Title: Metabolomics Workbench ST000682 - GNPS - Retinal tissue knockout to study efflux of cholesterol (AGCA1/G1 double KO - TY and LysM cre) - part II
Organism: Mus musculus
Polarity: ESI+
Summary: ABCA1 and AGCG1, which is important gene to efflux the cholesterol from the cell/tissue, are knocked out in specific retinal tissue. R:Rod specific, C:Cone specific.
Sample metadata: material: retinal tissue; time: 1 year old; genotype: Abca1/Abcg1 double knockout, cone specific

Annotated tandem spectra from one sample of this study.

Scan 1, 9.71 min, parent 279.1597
pic 279.160 intensité 13 = C16H23O4+ (precursor)
pic 205.086 intensité 16 = C12H13O3+ loss of C4H10O
pic 150.009 intensité 2
pic 149.823 intensité 6
pic 149.023 intensité 100 = C8H5O3+ loss of C8H18O
pic 121.029 intensité 13 = C7H5O2+ loss of C9H18O2
pic 57.073 intensité 2
Interpretation: Ion C16H23O4+, likely [M+H]+ of C16H22O4; structure open.
Structure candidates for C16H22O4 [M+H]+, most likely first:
- Octyl hydrogen phthalate, CCCCCCCCOC(=O)c1ccccc1C(=O)O, p=0.46
- Dibutyl phthalate, CCCCOC(=O)c1ccccc1C(=O)OCCCC, p=0.14
- Diisobutyl phthalate, CC(C)COC(=O)c1ccccc1C(=O)OCC(C)C, p=0.04
- none of these, p=0.36

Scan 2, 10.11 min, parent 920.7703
pic 920.774 intensité 100 = C59H102NO6+ (precursor)
pic 903.745 intensité 4 = C59H99O6+ loss of NH3
pic 799.682 intensité 23 = C51H91O6+ loss of C8H11N
pic 799.558 intensité 2
pic 794.729 intensité 5 = C57H94O+•
pic 647.505 intensité 5 = C43H67O4+
pic 623.503 intensité 3 = C41H67O4+
pic 599.506 intensité 8
pic 577.521 intensité 2 = C37H69O4+
pic 575.504 intensité 16 = C37H67O4+
Interpretation: Composition C59H102NO6+; not identified further.

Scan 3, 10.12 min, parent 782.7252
pic 782.722 intensité 100 = C48H96NO6+ (precursor)
pic 723.471 intensité 2
pic 599.488 intensité 2
pic 551.506 intensité 5 = C35H67O4+
pic 537.489 intensité 31 = C34H65O4+
pic 523.472 intensité 29 = C33H63O4+
pic 509.459 intensité 35 = C32H61O4+
pic 495.447 intensité 4
pic 481.436 intensité 2
pic 184.071 intensité 4
Interpretation: Level 3: TG 45:0 | C48H92O6 | [M+NH4]+.

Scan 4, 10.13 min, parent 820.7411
pic 820.739 intensité 100 = C51H98NO6+ (precursor)
pic 782.726 intensité 41 = C48H96NO6+ loss of C3H2
pic 782.567 intensité 26
pic 575.503 intensité 11 = C37H67O4+
pic 549.488 intensité 29 = C35H65O4+
pic 547.471 intensité 23 = C35H63O4+
pic 537.488 intensité 15 = C34H65O4+
pic 523.472 intensité 26 = C33H63O4+
pic 521.454 intensité 6 = C33H61O4+
pic 509.457 intensité 18 = C32H61O4+
Interpretation: Composition C51H98NO6+; not identified further. Class: Glycerolipids.

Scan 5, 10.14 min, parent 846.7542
pic 846.756 intensité 100 = C53H100NO6+ (precursor)
pic 829.724 intensité 4 = C53H97O6+ loss of NH3
pic 825.698 intensité 18
pic 820.742 intensité 7 = C51H98NO6+ loss of C2H2
pic 782.724 intensité 1 = C48H96NO6+ loss of C5H4
pic 601.519 intensité 4 = C39H69O4+
pic 575.504 intensité 27 = C37H67O4+
pic 573.489 intensité 22 = C37H65O4+
pic 549.488 intensité 21 = C35H65O4+
pic 547.471 intensité 9 = C35H63O4+
Interpretation: Composition C53H100NO6+; not identified further.

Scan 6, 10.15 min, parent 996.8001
pic 996.805 intensité 100 = C65H106NO6+ (precursor)
pic 926.319 intensité 6
pic 925.723 intensité 43 = C61H97O6+ loss of C4H9N
pic 846.751 intensité 49
pic 695.502 intensité 3 = C47H67O4+
pic 651.535 intensité 26 = C43H71O4+
pic 575.504 intensité 13 = C37H67O4+
pic 573.489 intensité 10 = C37H65O4+
pic 549.488 intensité 8 = C35H65O4+
pic 547.472 intensité 2
Interpretation: Composition C65H106NO6+; not identified further. Class: Glycerolipids.

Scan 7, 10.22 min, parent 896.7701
pic 896.770 intensité 100 = C57H102NO6+ (precursor)
pic 893.909 intensité 2
pic 879.745 intensité 11 = C57H99O6+ loss of NH3
pic 877.730 intensité 3
pic 623.503 intensité 31 = C41H67O4+
pic 551.503 intensité 61 = C35H67O4+
pic 313.274 intensité 3 = C19H37O3+
pic 311.237 intensité 5 = C22H31O+
pic 293.226 intensité 2 = C22H29+
pic 239.236 intensité 2
Interpretation: Lipid: TG 54:6 (C57H98O6, [M+NH4]+).

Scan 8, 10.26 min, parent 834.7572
pic 834.754 intensité 100 = C52H100NO6+ (precursor)
pic 817.820 intensité 2
pic 577.521 intensité 5 = C37H69O4+
pic 575.503 intensité 9 = C37H67O4+
pic 563.506 intensité 22 = C36H67O4+
pic 561.487 intensité 12 = C36H65O4+
pic 549.490 intensité 9 = C35H65O4+
pic 537.489 intensité 8 = C34H65O4+
pic 535.474 intensité 9 = C34H63O4+
pic 184.073 intensité 21
Interpretation: Lipid: TG 49:2 (C52H96O6, [M+NH4]+). Sum composition; the individual chains are not resolved.

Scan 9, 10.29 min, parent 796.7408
pic 796.740 intensité 100 = C49H98NO6+ (precursor)
pic 579.535 intensité 2
pic 551.504 intensité 41 = C35H67O4+
pic 537.488 intensité 3 = C34H65O4+
pic 523.472 intensité 72 = C33H63O4+
pic 495.439 intensité 4 = C31H59O4+
Interpretation: [M+NH4]+ of TG 46:0, C49H94O6 (rule-based lipid annotation).

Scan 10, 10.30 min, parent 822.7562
pic 822.755 intensité 100 = C51H100NO6+ (precursor)
pic 796.741 intensité 5 = C49H98NO6+ loss of C2H2
pic 577.520 intensité 12 = C37H69O4+
pic 551.504 intensité 32 = C35H67O4+
pic 549.488 intensité 53 = C35H65O4+
pic 523.473 intensité 16 = C33H63O4+
Interpretation: triacylglycerol; TG 48:1; C51H96O6; [M+NH4]+.

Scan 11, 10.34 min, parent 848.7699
pic 848.772 intensité 100 = C53H102NO6+ (precursor)
pic 831.742 intensité 2
pic 827.715 intensité 12
pic 603.537 intensité 2 = C39H71O4+
pic 577.520 intensité 17 = C37H69O4+
pic 575.504 intensité 46 = C37H67O4+
pic 551.505 intensité 20 = C35H67O4+
pic 549.489 intensité 17 = C35H65O4+
Interpretation: Level 3: TG 50:2 | C53H98O6 | [M+NH4]+.

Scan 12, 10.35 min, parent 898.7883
pic 898.787 intensité 100 = C57H104NO6+ (precursor)
pic 881.760 intensité 7 = C57H101O6+ loss of NH3
pic 863.776 intensité 6 = C57H101NO4+•
pic 848.770 intensité 10 = C53H102NO6+ loss of C4H2
pic 625.519 intensité 11 = C41H69O4+
pic 599.503 intensité 5 = C39H67O4+
pic 577.520 intensité 22 = C37H69O4+
pic 575.503 intensité 5 = C37H67O4+
pic 551.502 intensité 7 = C35H67O4+
pic 313.271 intensité 2
Interpretation: Composition C57H104NO6+; not identified further.

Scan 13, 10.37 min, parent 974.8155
pic 974.817 intensité 100 = C63H108NO6+ (precursor)
pic 957.790 intensité 4 = C63H105O6+ loss of NH3
pic 948.805 intensité 71 = C61H106NO6+ loss of C2H2
pic 673.521 intensité 5 = C45H69O4+
pic 629.550 intensité 17 = C41H73O4+
pic 627.535 intensité 12 = C41H71O4+
pic 614.892 intensité 4
pic 613.893 intensité 48
pic 612.883 intensité 4
pic 603.532 intensité 5 = C39H71O4+
Interpretation: Composition C63H108NO6+; not identified further.

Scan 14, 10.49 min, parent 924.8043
pic 924.802 intensité 100 = C59H106NO6+ (precursor)
pic 921.849 intensité 1
pic 907.778 intensité 7 = C59H103O6+ loss of NH3
pic 651.535 intensité 10 = C43H71O4+
pic 623.504 intensité 12 = C41H67O4+
pic 579.535 intensité 48 = C37H71O4+
pic 341.304 intensité 1
pic 313.274 intensité 1
pic 311.237 intensité 3 = C22H31O+
pic 293.226 intensité 2
Interpretation: Lipid: TG 56:6 (C59H102O6, [M+NH4]+).

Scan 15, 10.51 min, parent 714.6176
pic 714.610 intensité 28 = C49H80NO2+ (precursor)
pic 599.503 intensité 10
pic 577.602 intensité 3
pic 577.567 intensité 6
pic 577.523 intensité 78 = C40H67NO+•
pic 577.432 intensité 5
pic 413.258 intensité 5
pic 369.352 intensité 100 = C27H45+
pic 175.147 intensité 3
pic 161.130 intensité 4
Interpretation: Composition C49H80NO2+; not identified further.

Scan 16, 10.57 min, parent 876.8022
pic 876.802 intensité 100 = C55H106NO6+ (precursor)
pic 874.002 intensité 1
pic 871.721 intensité 4
pic 859.775 intensité 3 = C55H103O6+ loss of NH3
pic 605.550 intensité 3 = C39H73O4+
pic 603.535 intensité 38 = C39H71O4+
pic 579.535 intensité 9 = C37H71O4+
pic 577.519 intensité 59 = C37H69O4+
pic 575.504 intensité 11 = C37H67O4+
pic 551.504 intensité 3 = C35H67O4+
Interpretation: triacylglycerol; TG 52:2; C55H102O6; [M+NH4]+.

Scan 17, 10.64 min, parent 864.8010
pic 864.799 intensité 100 = C54H106NO6+ (precursor)
pic 605.549 intensité 5 = C39H73O4+
pic 593.554 intensité 2 = C38H73O4+
pic 591.530 intensité 29
pic 579.539 intensité 5
pic 577.515 intensité 24
pic 565.517 intensité 24 = C36H69O4+
pic 563.505 intensité 9 = C36H67O4+
pic 551.501 intensité 4 = C35H67O4+
pic 537.491 intensité 1
Interpretation: Level 3: TG 51:1 | C54H102O6 | [M+NH4]+.

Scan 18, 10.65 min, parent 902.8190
pic 902.817 intensité 100 = C57H108NO6+ (precursor)
pic 885.786 intensité 6 = C57H105O6+ loss of NH3
pic 864.797 intensité 15 = C54H106NO6+ loss of C3H2
pic 629.549 intensité 13 = C41H73O4+
pic 605.549 intensité 5 = C39H73O4+
pic 603.535 intensité 18 = C39H71O4+
pic 601.519 intensité 16 = C39H69O4+
pic 591.534 intensité 3 = C38H71O4+
pic 579.533 intensité 13 = C37H71O4+
pic 577.514 intensité 5
Interpretation: Composition C57H108NO6+; not identified further.

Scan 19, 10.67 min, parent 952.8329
pic 952.834 intensité 100 = C61H110NO6+ (precursor)
pic 935.802 intensité 5 = C61H107O6+ loss of NH3
pic 907.773 intensité 28 = C59H103O6+ loss of C2H7N
pic 902.816 intensité 2 = C57H108NO6+ loss of C4H2
pic 679.569 intensité 1 = C45H75O4+
pic 651.534 intensité 13 = C43H71O4+
pic 623.503 intensité 1 = C41H67O4+
pic 607.567 intensité 29 = C39H75O4+
pic 341.305 intensité 1 = C21H41O3+
pic 311.237 intensité 2 = C22H31O+
Interpretation: [M+NH4]+ of TG 58:6, C61H106O6 (rule-based lipid annotation).

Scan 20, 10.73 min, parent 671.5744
pic 671.575 intensité 90 = C45H76NaO2+ (precursor)
pic 666.622 intensité 27
pic 666.498 intensité 3
pic 551.502 intensité 4
pic 369.353 intensité 100 = C27H45+
pic 303.230 intensité 4
Interpretation: [M+Na]+ of CE 18:2, C45H76O2. Another ion of the same compound would help confirm this.
